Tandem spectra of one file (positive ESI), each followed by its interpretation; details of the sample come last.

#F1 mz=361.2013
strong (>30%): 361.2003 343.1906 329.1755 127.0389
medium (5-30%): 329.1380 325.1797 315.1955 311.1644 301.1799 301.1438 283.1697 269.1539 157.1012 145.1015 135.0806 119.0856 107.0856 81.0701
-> The ion is C21H29O5+. Estimated probability 1.00. Retention 9.0 min.
Peaks: m/z 81.0701 C6H9+ | m/z 107.0856 C8H11+ | m/z 119.0856 C9H11+ | m/z 127.0389 C6H7O3+ | m/z 135.0806 C9H11O+ | m/z 145.1015 C11H13+ | m/z 157.1012 C12H13+ | m/z 269.1539 C18H21O2+ (loss of C3H8O3) | m/z 283.1697 C19H23O2+ (loss of C2H6O3) | m/z 301.1438 C18H21O4+ (loss of C3H8O) | m/z 301.1799 C19H25O3+ (loss of C2H4O2) | m/z 311.1644 C20H23O3+ (loss of CH6O2) | m/z 315.1955 C20H27O3+ (loss of CH2O2) | m/z 325.1797 C21H25O3+ (loss of 2 H2O) | m/z 329.1755 C20H25O4+ (loss of CH4O) | m/z 343.1906 C21H27O4+ (loss of H2O) | m/z 361.2003 C21H29O5+ precursor

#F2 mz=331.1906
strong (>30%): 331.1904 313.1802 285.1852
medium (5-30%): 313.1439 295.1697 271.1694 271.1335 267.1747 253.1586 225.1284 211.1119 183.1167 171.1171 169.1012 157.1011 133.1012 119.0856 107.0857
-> The ion is C20H27O4+. Estimated probability 1.00. Retention 9.1 min.
Peaks: m/z 107.0857 C8H11+ | m/z 119.0856 C9H11+ | m/z 133.1012 C10H13+ | m/z 157.1011 C12H13+ | m/z 169.1012 C13H13+ | m/z 171.1171 C13H15+ | m/z 183.1167 C14H15+ | m/z 211.1119 C15H15O+ | m/z 225.1284 C16H17O+ | m/z 253.1586 C18H21O+ (loss of C2H6O3) | m/z 267.1747 C19H23O+ (loss of CH2O2 + H2O) | m/z 271.1335 C17H19O3+ (loss of C3H8O) | m/z 271.1694 C18H23O2+ (loss of C2H4O2) | m/z 285.1852 C19H25O2+ (loss of CH2O2) | m/z 295.1697 C20H23O2+ (loss of 2 H2O) | m/z 313.1802 C20H25O3+ (loss of H2O) | m/z 331.1904 C20H27O4+ precursor

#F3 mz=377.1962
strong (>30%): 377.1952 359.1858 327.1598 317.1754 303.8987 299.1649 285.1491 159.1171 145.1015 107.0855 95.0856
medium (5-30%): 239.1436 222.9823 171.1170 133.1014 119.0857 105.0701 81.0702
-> Ion C21H29O6+, likely [M+H]+ of C21H28O6; structure open. Likely class: Prenol lipids. Estimated probability 0.91. Retention 9.0 min.
Peaks: m/z 81.0702 C6H9+ | m/z 95.0856 C7H11+ | m/z 105.0701 C8H9+ | m/z 107.0855 C8H11+ | m/z 119.0857 C9H11+ | m/z 133.1014 C10H13+ | m/z 145.1015 C11H13+ | m/z 159.1171 C12H15+ | m/z 171.1170 C13H15+ | m/z 239.1436 C17H19O+ | m/z 285.1491 C18H21O3+ (loss of C3H8O3) | m/z 299.1649 C19H23O3+ (loss of C2H6O3) | m/z 317.1754 C19H25O4+ (loss of C2H4O2) | m/z 327.1598 C20H23O4+ (loss of CH6O2) | m/z 359.1858 C21H27O5+ (loss of H2O) | m/z 377.1952 C21H29O6+ precursor

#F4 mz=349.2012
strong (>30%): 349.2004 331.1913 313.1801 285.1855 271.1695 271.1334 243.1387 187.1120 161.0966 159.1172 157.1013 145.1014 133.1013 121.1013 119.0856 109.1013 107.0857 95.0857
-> Ion C20H29O5+, likely [M+H]+ of C20H28O5; structure open. Estimated probability 0.88. Retention 9.0 min.
Peaks: m/z 95.0857 C7H11+ | m/z 107.0857 C8H11+ | m/z 109.1013 C8H13+ | m/z 119.0856 C9H11+ | m/z 121.1013 C9H13+ | m/z 133.1013 C10H13+ | m/z 145.1014 C11H13+ | m/z 157.1013 C12H13+ | m/z 159.1172 C12H15+ | m/z 161.0966 C11H13O+ | m/z 187.1120 C13H15O+ | m/z 243.1387 C16H19O2+ | m/z 271.1334 C17H19O3+ (loss of C3H10O2) | m/z 271.1695 C18H23O2+ (loss of C2H6O3) | m/z 285.1855 C19H25O2+ (loss of CH2O2 + H2O) | m/z 313.1801 C20H25O3+ (loss of 2 H2O) | m/z 331.1913 C20H27O4+ (loss of H2O) | m/z 349.2004 C20H29O5+ precursor

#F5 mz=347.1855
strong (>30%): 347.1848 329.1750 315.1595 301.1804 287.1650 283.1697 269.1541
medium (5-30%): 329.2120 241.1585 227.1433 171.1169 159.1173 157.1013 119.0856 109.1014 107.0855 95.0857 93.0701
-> The ion is C20H27O5+. Estimated probability 1.00. Retention 9.2 min.
Peaks: m/z 93.0701 C7H9+ | m/z 95.0857 C7H11+ | m/z 107.0855 C8H11+ | m/z 109.1014 C8H13+ | m/z 119.0856 C9H11+ | m/z 157.1013 C12H13+ | m/z 159.1173 C12H15+ | m/z 171.1169 C13H15+ | m/z 227.1433 C16H19O+ | m/z 241.1585 C17H21O+ | m/z 269.1541 C18H21O2+ (loss of C2H6O3) | m/z 283.1697 C19H23O2+ (loss of CH2O2 + H2O) | m/z 287.1650 C18H23O3+ (loss of C2H4O2) | m/z 301.1804 C19H25O3+ (loss of CH2O2) | m/z 315.1595 C19H23O4+ (loss of CH4O) | m/z 329.1750 C20H25O4+ (loss of H2O) | m/z 347.1848 C20H27O5+ precursor

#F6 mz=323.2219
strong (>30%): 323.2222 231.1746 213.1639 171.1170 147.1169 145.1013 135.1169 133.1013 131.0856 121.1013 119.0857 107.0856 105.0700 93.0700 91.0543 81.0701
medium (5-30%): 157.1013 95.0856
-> The ion is C19H31O4+. Estimated probability 1.00. Retention 9.2 min.
Peaks: m/z 81.0701 C6H9+ | m/z 91.0543 C7H7+ | m/z 93.0700 C7H9+ | m/z 95.0856 C7H11+ | m/z 105.0700 C8H9+ | m/z 107.0856 C8H11+ | m/z 119.0857 C9H11+ | m/z 121.1013 C9H13+ | m/z 131.0856 C10H11+ | m/z 133.1013 C10H13+ | m/z 135.1169 C10H15+ | m/z 145.1013 C11H13+ | m/z 147.1169 C11H15+ | m/z 157.1013 C12H13+ | m/z 171.1170 C13H15+ | m/z 213.1639 C16H21+ | m/z 231.1746 C16H23O+ (loss of C3H8O3) | m/z 323.2222 C19H31O4+ precursor

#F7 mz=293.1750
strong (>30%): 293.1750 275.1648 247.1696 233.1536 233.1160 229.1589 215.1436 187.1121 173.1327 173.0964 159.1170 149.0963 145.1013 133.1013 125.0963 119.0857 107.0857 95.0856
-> The ion is C17H25O4+. Estimated probability 1.00. Retention 9.0 min.
Peaks: m/z 95.0856 C7H11+ | m/z 107.0857 C8H11+ | m/z 119.0857 C9H11+ | m/z 125.0963 C8H13O+ | m/z 133.1013 C10H13+ | m/z 145.1013 C11H13+ | m/z 149.0963 C10H13O+ | m/z 159.1170 C12H15+ | m/z 173.0964 C12H13O+ | m/z 173.1327 C13H17+ | m/z 187.1121 C13H15O+ | m/z 215.1436 C15H19O+ (loss of C2H6O3) | m/z 229.1589 C16H21O+ (loss of CH2O2 + H2O) | m/z 233.1536 C15H21O2+ (loss of C2H4O2) | m/z 247.1696 C16H23O2+ (loss of CH2O2) | m/z 275.1648 C17H23O3+ (loss of H2O) | m/z 293.1750 C17H25O4+ precursor

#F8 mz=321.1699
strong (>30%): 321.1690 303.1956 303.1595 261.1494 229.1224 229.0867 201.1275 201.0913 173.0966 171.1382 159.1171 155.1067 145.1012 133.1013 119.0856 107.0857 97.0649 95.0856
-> The ion is C18H25O5+. Estimated probability 1.00. Retention 9.1 min.
Peaks: m/z 95.0856 C7H11+ | m/z 97.0649 C6H9O+ | m/z 107.0857 C8H11+ | m/z 119.0856 C9H11+ | m/z 133.1013 C10H13+ | m/z 145.1012 C11H13+ | m/z 155.1067 C9H15O2+ | m/z 159.1171 C12H15+ | m/z 171.1382 C10H19O2+ | m/z 173.0966 C12H13O+ | m/z 201.0913 C13H13O2+ | m/z 201.1275 C14H17O+ | m/z 229.1224 C15H17O2+ (loss of C3H8O3) | m/z 261.1494 C16H21O3+ (loss of C2H4O2) | m/z 303.1595 C18H23O4+ (loss of H2O) | m/z 321.1690 C18H25O5+ precursor

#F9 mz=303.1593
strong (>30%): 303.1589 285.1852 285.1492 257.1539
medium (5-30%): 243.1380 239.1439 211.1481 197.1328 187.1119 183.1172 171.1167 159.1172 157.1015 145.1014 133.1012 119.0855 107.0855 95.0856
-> The ion is C18H23O4+. Estimated probability 1.00. Retention 9.0 min.
Peaks: m/z 95.0856 C7H11+ | m/z 107.0855 C8H11+ | m/z 119.0855 C9H11+ | m/z 133.1012 C10H13+ | m/z 145.1014 C11H13+ | m/z 157.1015 C12H13+ | m/z 159.1172 C12H15+ | m/z 171.1167 C13H15+ | m/z 183.1172 C14H15+ | m/z 187.1119 C13H15O+ | m/z 197.1328 C15H17+ | m/z 211.1481 C16H19+ (loss of C2H4O4) | m/z 239.1439 C17H19O+ (loss of CH2O2 + H2O) | m/z 243.1380 C16H19O2+ (loss of C2H4O2) | m/z 257.1539 C17H21O2+ (loss of CH2O2) | m/z 285.1492 C18H21O3+ (loss of H2O) | m/z 303.1589 C18H23O4+ precursor

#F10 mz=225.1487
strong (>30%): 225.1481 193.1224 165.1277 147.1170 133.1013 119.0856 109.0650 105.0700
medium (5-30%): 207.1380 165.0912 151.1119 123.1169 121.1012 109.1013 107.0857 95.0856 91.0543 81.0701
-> Ion C13H21O3+, likely [M+H]+ of C13H20O3; structure open. Estimated probability 0.97. Retention 9.0 min.
Peaks: m/z 81.0701 C6H9+ | m/z 91.0543 C7H7+ | m/z 95.0856 C7H11+ | m/z 105.0700 C8H9+ | m/z 107.0857 C8H11+ | m/z 109.0650 C7H9O+ | m/z 109.1013 C8H13+ | m/z 119.0856 C9H11+ | m/z 121.1012 C9H13+ | m/z 123.1169 C9H15+ | m/z 133.1013 C10H13+ (loss of C3H8O3) | m/z 147.1170 C11H15+ (loss of C2H6O3) | m/z 151.1119 C10H15O+ (loss of C3H6O2) | m/z 165.0912 C10H13O2+ (loss of C3H8O) | m/z 165.1277 C11H17O+ (loss of C2H4O2) | m/z 193.1224 C12H17O2+ (loss of CH4O) | m/z 207.1380 C13H19O2+ (loss of H2O) | m/z 225.1481 C13H21O3+ precursor
Chance of each structure for C13H20O3 [M+H]+: 0.21 Methyl jasmonate, CCC=CCC1C(=O)CCC1CC(=O)OC | 0.79 other

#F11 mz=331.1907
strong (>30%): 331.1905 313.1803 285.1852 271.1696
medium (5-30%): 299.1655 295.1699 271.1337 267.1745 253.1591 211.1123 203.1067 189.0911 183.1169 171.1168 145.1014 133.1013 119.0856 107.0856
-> The ion is C20H27O4+. Estimated probability 1.00. Retention 9.2 min.
Peaks: m/z 107.0856 C8H11+ | m/z 119.0856 C9H11+ | m/z 133.1013 C10H13+ | m/z 145.1014 C11H13+ | m/z 171.1168 C13H15+ | m/z 183.1169 C14H15+ | m/z 189.0911 C12H13O2+ | m/z 203.1067 C13H15O2+ | m/z 211.1123 C15H15O+ | m/z 253.1591 C18H21O+ (loss of C2H6O3) | m/z 267.1745 C19H23O+ (loss of CH2O2 + H2O) | m/z 271.1337 C17H19O3+ (loss of C3H8O) | m/z 271.1696 C18H23O2+ (loss of C2H4O2) | m/z 285.1852 C19H25O2+ (loss of CH2O2) | m/z 295.1699 C20H23O2+ (loss of 2 H2O) | m/z 313.1803 C20H25O3+ (loss of H2O) | m/z 331.1905 C20H27O4+ precursor

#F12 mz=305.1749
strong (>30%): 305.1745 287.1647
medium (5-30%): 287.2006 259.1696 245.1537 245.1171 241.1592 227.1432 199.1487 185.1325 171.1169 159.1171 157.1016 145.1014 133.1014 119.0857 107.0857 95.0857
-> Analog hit: parthenolide | C=C1C(=O)OC2C1CCC(C)=CCCC1(C)OC21 | [M+H]+ | delta +56.0262 | +C3H4O. That gives C18H24O4 ([M+H]+). The formula is firmer than the structure. Retention 9.1 min.
Peaks: m/z 95.0857 C7H11+ | m/z 107.0857 C8H11+ | m/z 119.0857 C9H11+ | m/z 133.1014 C10H13+ | m/z 145.1014 C11H13+ | m/z 157.1016 C12H13+ | m/z 159.1171 C12H15+ | m/z 171.1169 C13H15+ | m/z 185.1325 C14H17+ | m/z 227.1432 C16H19O+ (loss of C2H6O3) | m/z 241.1592 C17H21O+ (loss of CH2O2 + H2O) | m/z 245.1171 C15H17O3+ (loss of C3H8O) | m/z 245.1537 C16H21O2+ (loss of C2H4O2) | m/z 259.1696 C17H23O2+ (loss of CH2O2) | m/z 287.1647 C18H23O3+ (loss of H2O) | m/z 305.1745 C18H25O4+ precursor

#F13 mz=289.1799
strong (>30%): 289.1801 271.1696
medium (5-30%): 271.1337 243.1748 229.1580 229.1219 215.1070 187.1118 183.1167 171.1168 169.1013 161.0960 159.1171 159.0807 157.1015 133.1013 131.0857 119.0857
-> The ion is C18H25O3+. Estimated probability 0.99. Retention 9.1 min.
Peaks: m/z 119.0857 C9H11+ | m/z 131.0857 C10H11+ | m/z 133.1013 C10H13+ | m/z 157.1015 C12H13+ | m/z 159.0807 C11H11O+ | m/z 159.1171 C12H15+ | m/z 161.0960 C11H13O+ | m/z 169.1013 C13H13+ | m/z 171.1168 C13H15+ | m/z 183.1167 C14H15+ | m/z 187.1118 C13H15O+ | m/z 215.1070 C14H15O2+ (loss of C4H10O) | m/z 229.1219 C15H17O2+ (loss of C3H8O) | m/z 229.1580 C16H21O+ (loss of C2H4O2) | m/z 243.1748 C17H23O+ (loss of CH2O2) | m/z 271.1696 C18H23O2+ (loss of H2O) | m/z 289.1801 C18H25O3+ precursor

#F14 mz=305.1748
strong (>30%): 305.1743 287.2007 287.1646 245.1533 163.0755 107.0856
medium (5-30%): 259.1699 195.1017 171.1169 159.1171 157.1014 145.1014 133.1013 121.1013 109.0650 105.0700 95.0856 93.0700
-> The ion is C18H25O4+. Estimated probability 1.00. Retention 9.2 min.
Peaks: m/z 93.0700 C7H9+ | m/z 95.0856 C7H11+ | m/z 105.0700 C8H9+ | m/z 107.0856 C8H11+ | m/z 109.0650 C7H9O+ | m/z 121.1013 C9H13+ | m/z 133.1013 C10H13+ | m/z 145.1014 C11H13+ | m/z 157.1014 C12H13+ | m/z 159.1171 C12H15+ | m/z 163.0755 C10H11O2+ | m/z 171.1169 C13H15+ | m/z 195.1017 C11H15O3+ | m/z 245.1533 C16H21O2+ (loss of C2H4O2) | m/z 259.1699 C17H23O2+ (loss of CH2O2) | m/z 287.1646 C18H23O3+ (loss of H2O) | m/z 305.1743 C18H25O4+ precursor

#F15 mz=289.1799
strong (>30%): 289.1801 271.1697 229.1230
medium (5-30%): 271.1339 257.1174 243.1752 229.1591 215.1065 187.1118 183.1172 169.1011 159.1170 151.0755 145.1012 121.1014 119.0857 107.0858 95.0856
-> The ion is C18H25O3+. Estimated probability 1.00. Retention 8.9 min.
Peaks: m/z 95.0856 C7H11+ | m/z 107.0858 C8H11+ | m/z 119.0857 C9H11+ | m/z 121.1014 C9H13+ | m/z 145.1012 C11H13+ | m/z 151.0755 C9H11O2+ | m/z 159.1170 C12H15+ | m/z 169.1011 C13H13+ | m/z 183.1172 C14H15+ | m/z 187.1118 C13H15O+ | m/z 215.1065 C14H15O2+ (loss of C4H10O) | m/z 229.1230 C15H17O2+ (loss of C3H8O) | m/z 229.1591 C16H21O+ (loss of C2H4O2) | m/z 243.1752 C17H23O+ (loss of CH2O2) | m/z 271.1697 C18H23O2+ (loss of H2O) | m/z 289.1801 C18H25O3+ precursor

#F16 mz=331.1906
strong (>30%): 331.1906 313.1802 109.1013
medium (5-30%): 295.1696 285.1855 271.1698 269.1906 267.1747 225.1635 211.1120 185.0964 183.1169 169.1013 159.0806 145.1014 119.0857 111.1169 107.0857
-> The ion is C20H27O4+. Estimated probability 1.00. Retention 9.0 min.
Peaks: m/z 107.0857 C8H11+ | m/z 109.1013 C8H13+ | m/z 111.1169 C8H15+ | m/z 119.0857 C9H11+ | m/z 145.1014 C11H13+ | m/z 159.0806 C11H11O+ | m/z 169.1013 C13H13+ | m/z 183.1169 C14H15+ | m/z 185.0964 C13H13O+ | m/z 211.1120 C15H15O+ | m/z 225.1635 C17H21+ | m/z 267.1747 C19H23O+ (loss of CH2O2 + H2O) | m/z 269.1906 C19H25O+ (loss of CH2O3) | m/z 271.1698 C18H23O2+ (loss of C2H4O2) | m/z 285.1855 C19H25O2+ (loss of CH2O2) | m/z 295.1696 C20H23O2+ (loss of 2 H2O) | m/z 313.1802 C20H25O3+ (loss of H2O) | m/z 331.1906 C20H27O4+ precursor

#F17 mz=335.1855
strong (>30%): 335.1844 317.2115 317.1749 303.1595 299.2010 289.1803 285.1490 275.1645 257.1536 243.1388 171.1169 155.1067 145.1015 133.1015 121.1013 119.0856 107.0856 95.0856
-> The ion is C19H27O5+. Estimated probability 1.00. Retention 9.1 min.
Peaks: m/z 95.0856 C7H11+ | m/z 107.0856 C8H11+ | m/z 119.0856 C9H11+ | m/z 121.1013 C9H13+ | m/z 133.1015 C10H13+ | m/z 145.1015 C11H13+ | m/z 155.1067 C9H15O2+ | m/z 171.1169 C13H15+ | m/z 243.1388 C16H19O2+ (loss of C3H8O3) | m/z 257.1536 C17H21O2+ (loss of C2H6O3) | m/z 275.1645 C17H23O3+ (loss of C2H4O2) | m/z 285.1490 C18H21O3+ (loss of CH6O2) | m/z 289.1803 C18H25O3+ (loss of CH2O2) | m/z 303.1595 C18H23O4+ (loss of CH4O) | m/z 317.1749 C19H25O4+ (loss of H2O) | m/z 335.1844 C19H27O5+ precursor

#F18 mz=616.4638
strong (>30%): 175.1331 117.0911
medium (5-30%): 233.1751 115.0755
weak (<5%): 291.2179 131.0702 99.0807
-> [M+NH4]+ of C30H62O11: PPG (10), CC(O)COC(C)COC(C)COC(C)COC(C)COC(C)COC(C)COC(C)COC(C)COC(C)CO, or an isomer much like it. Estimated probability 0.93. Retention 9.0 min.
Peaks: m/z 99.0807 C6H11O+ | m/z 115.0755 C6H11O2+ | m/z 117.0911 C6H13O2+ | m/z 131.0702 C6H11O3+ | m/z 175.1331 C9H19O3+ | m/z 233.1751 C12H25O4+ | m/z 291.2179 C15H31O5+
Chance of each structure for C30H62O11 [M+NH4]+: 0.47 PPG (10), CC(O)COC(C)COC(C)COC(C)COC(C)COC(C)COC(C)COC(C)COC(C)COC(C)CO | 0.10 CC(O)COC(C)COC(C)COC(C)COC(C)COCC(C)OCC(C)OCC(C)OCC(C)OCC(C)O | 0.43 other

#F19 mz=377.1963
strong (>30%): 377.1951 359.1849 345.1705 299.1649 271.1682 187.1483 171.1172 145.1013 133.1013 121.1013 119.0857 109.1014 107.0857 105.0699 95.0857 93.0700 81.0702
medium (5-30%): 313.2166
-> The ion is C21H29O6+. Estimated probability 1.00. Retention 9.1 min.
Peaks: m/z 81.0702 C6H9+ | m/z 93.0700 C7H9+ | m/z 95.0857 C7H11+ | m/z 105.0699 C8H9+ | m/z 107.0857 C8H11+ | m/z 109.1014 C8H13+ | m/z 119.0857 C9H11+ | m/z 121.1013 C9H13+ | m/z 133.1013 C10H13+ | m/z 145.1013 C11H13+ | m/z 171.1172 C13H15+ | m/z 187.1483 C14H19+ | m/z 299.1649 C19H23O3+ (loss of C2H6O3) | m/z 345.1705 C20H25O5+ (loss of CH4O) | m/z 359.1849 C21H27O5+ (loss of H2O) | m/z 377.1951 C21H29O6+ precursor

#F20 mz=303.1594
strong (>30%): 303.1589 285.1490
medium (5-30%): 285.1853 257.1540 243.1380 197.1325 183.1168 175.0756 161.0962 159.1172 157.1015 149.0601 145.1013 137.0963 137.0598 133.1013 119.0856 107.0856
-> The ion is C18H23O4+. Estimated probability 1.00. Retention 9.2 min.
Peaks: m/z 107.0856 C8H11+ | m/z 119.0856 C9H11+ | m/z 133.1013 C10H13+ | m/z 137.0598 C8H9O2+ | m/z 137.0963 C9H13O+ | m/z 145.1013 C11H13+ | m/z 149.0601 C9H9O2+ | m/z 157.1015 C12H13+ | m/z 159.1172 C12H15+ | m/z 161.0962 C11H13O+ | m/z 175.0756 C11H11O2+ | m/z 183.1168 C14H15+ | m/z 197.1325 C15H17+ | m/z 243.1380 C16H19O2+ (loss of C2H4O2) | m/z 257.1540 C17H21O2+ (loss of CH2O2) | m/z 285.1490 C18H21O3+ (loss of H2O) | m/z 303.1589 C18H23O4+ precursor

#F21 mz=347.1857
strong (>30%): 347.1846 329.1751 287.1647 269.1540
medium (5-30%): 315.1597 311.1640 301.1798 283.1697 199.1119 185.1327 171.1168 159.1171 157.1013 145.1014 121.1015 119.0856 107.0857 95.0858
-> The ion is C20H27O5+. Estimated probability 1.00. Retention 9.0 min.
Peaks: m/z 95.0858 C7H11+ | m/z 107.0857 C8H11+ | m/z 119.0856 C9H11+ | m/z 121.1015 C9H13+ | m/z 145.1014 C11H13+ | m/z 157.1013 C12H13+ | m/z 159.1171 C12H15+ | m/z 171.1168 C13H15+ | m/z 185.1327 C14H17+ | m/z 199.1119 C14H15O+ | m/z 269.1540 C18H21O2+ (loss of C2H6O3) | m/z 283.1697 C19H23O2+ (loss of CH2O2 + H2O) | m/z 287.1647 C18H23O3+ (loss of C2H4O2) | m/z 301.1798 C19H25O3+ (loss of CH2O2) | m/z 311.1640 C20H23O3+ (loss of 2 H2O) | m/z 315.1597 C19H23O4+ (loss of CH4O) | m/z 329.1751 C20H25O4+ (loss of H2O) | m/z 347.1846 C20H27O5+ precursor

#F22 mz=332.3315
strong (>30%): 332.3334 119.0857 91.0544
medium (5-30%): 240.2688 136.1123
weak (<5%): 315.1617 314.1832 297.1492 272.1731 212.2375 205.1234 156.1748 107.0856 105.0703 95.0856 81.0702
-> The ion is C23H42N+. Estimated probability 1.00. Retention 9.2 min.
Peaks: m/z 81.0702 C6H9+ | m/z 91.0544 C7H7+ | m/z 95.0856 C7H11+ | m/z 105.0703 C8H9+ | m/z 107.0856 C8H11+ | m/z 119.0857 C9H11+ | m/z 136.1123 C9H14N+ | m/z 156.1748 C10H22N+ | m/z 212.2375 C14H30N+ | m/z 240.2688 C16H34N+ (loss of C7H8) | m/z 332.3334 C23H42N+ precursor

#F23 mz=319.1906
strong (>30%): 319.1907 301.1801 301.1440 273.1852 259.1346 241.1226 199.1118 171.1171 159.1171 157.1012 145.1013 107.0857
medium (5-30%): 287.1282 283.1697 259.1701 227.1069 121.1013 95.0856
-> The ion is C19H27O4+. Estimated probability 1.00. Retention 9.0 min.
Peaks: m/z 95.0856 C7H11+ | m/z 107.0857 C8H11+ | m/z 121.1013 C9H13+ | m/z 145.1013 C11H13+ | m/z 157.1012 C12H13+ | m/z 159.1171 C12H15+ | m/z 171.1171 C13H15+ | m/z 199.1118 C14H15O+ | m/z 241.1226 C16H17O2+ (loss of C3H10O2) | m/z 259.1701 C17H23O2+ (loss of C2H4O2) | m/z 273.1852 C18H25O2+ (loss of CH2O2) | m/z 283.1697 C19H23O2+ (loss of 2 H2O) | m/z 301.1801 C19H25O3+ (loss of H2O) | m/z 319.1907 C19H27O4+ precursor

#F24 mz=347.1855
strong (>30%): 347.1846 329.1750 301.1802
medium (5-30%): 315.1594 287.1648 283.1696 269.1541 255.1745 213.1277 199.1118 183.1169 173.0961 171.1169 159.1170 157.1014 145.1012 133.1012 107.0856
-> The ion is C20H27O5+. Estimated probability 1.00. Retention 9.1 min.
Peaks: m/z 107.0856 C8H11+ | m/z 133.1012 C10H13+ | m/z 145.1012 C11H13+ | m/z 157.1014 C12H13+ | m/z 159.1170 C12H15+ | m/z 171.1169 C13H15+ | m/z 173.0961 C12H13O+ | m/z 183.1169 C14H15+ | m/z 199.1118 C14H15O+ | m/z 213.1277 C15H17O+ | m/z 255.1745 C18H23O+ (loss of C2H4O4) | m/z 269.1541 C18H21O2+ (loss of C2H6O3) | m/z 283.1696 C19H23O2+ (loss of CH2O2 + H2O) | m/z 287.1648 C18H23O3+ (loss of C2H4O2) | m/z 301.1802 C19H25O3+ (loss of CH2O2) | m/z 315.1594 C19H23O4+ (loss of CH4O) | m/z 329.1750 C20H25O4+ (loss of H2O) | m/z 347.1846 C20H27O5+ precursor

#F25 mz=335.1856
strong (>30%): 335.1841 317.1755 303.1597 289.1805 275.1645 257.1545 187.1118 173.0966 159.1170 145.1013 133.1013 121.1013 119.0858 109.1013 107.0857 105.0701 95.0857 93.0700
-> The ion is C19H27O5+. Estimated probability 1.00. Retention 9.0 min.
Peaks: m/z 93.0700 C7H9+ | m/z 95.0857 C7H11+ | m/z 105.0701 C8H9+ | m/z 107.0857 C8H11+ | m/z 109.1013 C8H13+ | m/z 119.0858 C9H11+ | m/z 121.1013 C9H13+ | m/z 133.1013 C10H13+ | m/z 145.1013 C11H13+ | m/z 159.1170 C12H15+ | m/z 173.0966 C12H13O+ | m/z 187.1118 C13H15O+ | m/z 257.1545 C17H21O2+ (loss of C2H6O3) | m/z 275.1645 C17H23O3+ (loss of C2H4O2) | m/z 289.1805 C18H25O3+ (loss of CH2O2) | m/z 303.1597 C18H23O4+ (loss of CH4O) | m/z 317.1755 C19H25O4+ (loss of H2O) | m/z 335.1841 C19H27O5+ precursor

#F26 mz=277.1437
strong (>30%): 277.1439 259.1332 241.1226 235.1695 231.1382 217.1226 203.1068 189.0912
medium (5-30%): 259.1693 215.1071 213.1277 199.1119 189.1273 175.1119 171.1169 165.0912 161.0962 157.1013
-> The ion is C16H21O4+. Estimated probability 1.00. Retention 9.1 min.
Peaks: m/z 157.1013 C12H13+ | m/z 161.0962 C11H13O+ | m/z 165.0912 C10H13O2+ | m/z 171.1169 C13H15+ | m/z 175.1119 C12H15O+ | m/z 189.0912 C12H13O2+ (loss of C4H8O2) | m/z 189.1273 C13H17O+ (loss of C3H4O3) | m/z 199.1119 C14H15O+ (loss of C2H6O3) | m/z 203.1068 C13H15O2+ (loss of C3H6O2) | m/z 213.1277 C15H17O+ (loss of CH2O2 + H2O) | m/z 215.1071 C14H15O2+ (loss of C2H6O2) | m/z 217.1226 C14H17O2+ (loss of C2H4O2) | m/z 231.1382 C15H19O2+ (loss of CH2O2) | m/z 241.1226 C16H17O2+ (loss of 2 H2O) | m/z 259.1332 C16H19O3+ (loss of H2O) | m/z 277.1439 C16H21O4+ precursor

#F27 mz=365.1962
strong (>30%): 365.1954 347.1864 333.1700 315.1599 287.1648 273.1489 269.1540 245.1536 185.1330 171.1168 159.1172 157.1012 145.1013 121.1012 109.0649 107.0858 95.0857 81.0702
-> Ion C20H29O6+, likely [M+H]+ of C20H28O6; structure open. Estimated probability 0.77. Retention 9.0 min.
Peaks: m/z 81.0702 C6H9+ | m/z 95.0857 C7H11+ | m/z 107.0858 C8H11+ | m/z 109.0649 C7H9O+ | m/z 121.1012 C9H13+ | m/z 145.1013 C11H13+ | m/z 157.1012 C12H13+ | m/z 159.1172 C12H15+ | m/z 171.1168 C13H15+ | m/z 185.1330 C14H17+ | m/z 245.1536 C16H21O2+ | m/z 269.1540 C18H21O2+ (loss of C2H8O4) | m/z 273.1489 C17H21O3+ (loss of C3H8O3) | m/z 287.1648 C18H23O3+ (loss of C2H6O3) | m/z 315.1599 C19H23O4+ (loss of CH6O2) | m/z 333.1700 C19H25O5+ (loss of CH4O) | m/z 347.1864 C20H27O5+ (loss of H2O) | m/z 365.1954 C20H29O6+ precursor

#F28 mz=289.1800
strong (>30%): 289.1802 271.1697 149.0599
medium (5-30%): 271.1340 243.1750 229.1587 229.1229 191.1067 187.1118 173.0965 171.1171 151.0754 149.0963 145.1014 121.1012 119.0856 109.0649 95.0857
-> The ion is C18H25O3+. Estimated probability 1.00. Retention 9.0 min.
Peaks: m/z 95.0857 C7H11+ | m/z 109.0649 C7H9O+ | m/z 119.0856 C9H11+ | m/z 121.1012 C9H13+ | m/z 145.1014 C11H13+ | m/z 149.0599 C9H9O2+ | m/z 149.0963 C10H13O+ | m/z 151.0754 C9H11O2+ | m/z 171.1171 C13H15+ | m/z 173.0965 C12H13O+ | m/z 187.1118 C13H15O+ | m/z 191.1067 C12H15O2+ (loss of C6H10O) | m/z 229.1229 C15H17O2+ (loss of C3H8O) | m/z 229.1587 C16H21O+ (loss of C2H4O2) | m/z 243.1750 C17H23O+ (loss of CH2O2) | m/z 271.1697 C18H23O2+ (loss of H2O) | m/z 289.1802 C18H25O3+ precursor

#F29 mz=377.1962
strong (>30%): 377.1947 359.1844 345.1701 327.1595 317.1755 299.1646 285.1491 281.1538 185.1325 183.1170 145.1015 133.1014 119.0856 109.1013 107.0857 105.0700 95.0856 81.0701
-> Ion C21H29O6+, likely [M+H]+ of C21H28O6; structure open. Likely class: Prenol lipids. Estimated probability 0.87. Retention 9.2 min.
Peaks: m/z 81.0701 C6H9+ | m/z 95.0856 C7H11+ | m/z 105.0700 C8H9+ | m/z 107.0857 C8H11+ | m/z 109.1013 C8H13+ | m/z 119.0856 C9H11+ | m/z 133.1014 C10H13+ | m/z 145.1015 C11H13+ | m/z 183.1170 C14H15+ | m/z 185.1325 C14H17+ | m/z 281.1538 C19H21O2+ (loss of C2H8O4) | m/z 285.1491 C18H21O3+ (loss of C3H8O3) | m/z 299.1646 C19H23O3+ (loss of C2H6O3) | m/z 317.1755 C19H25O4+ (loss of C2H4O2) | m/z 327.1595 C20H23O4+ (loss of CH6O2) | m/z 345.1701 C20H25O5+ (loss of CH4O) | m/z 377.1947 C21H29O6+ precursor

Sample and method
Source given for the study: environmental samples
Instrument: Q Exactive
Preparation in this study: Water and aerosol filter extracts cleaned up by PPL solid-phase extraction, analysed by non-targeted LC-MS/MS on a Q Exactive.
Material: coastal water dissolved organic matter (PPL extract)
Project: IB Spray-Bio-DOM 2019 - Non-targted Metabolomics from Seaspray-Aerosol and River and Ocean DOM
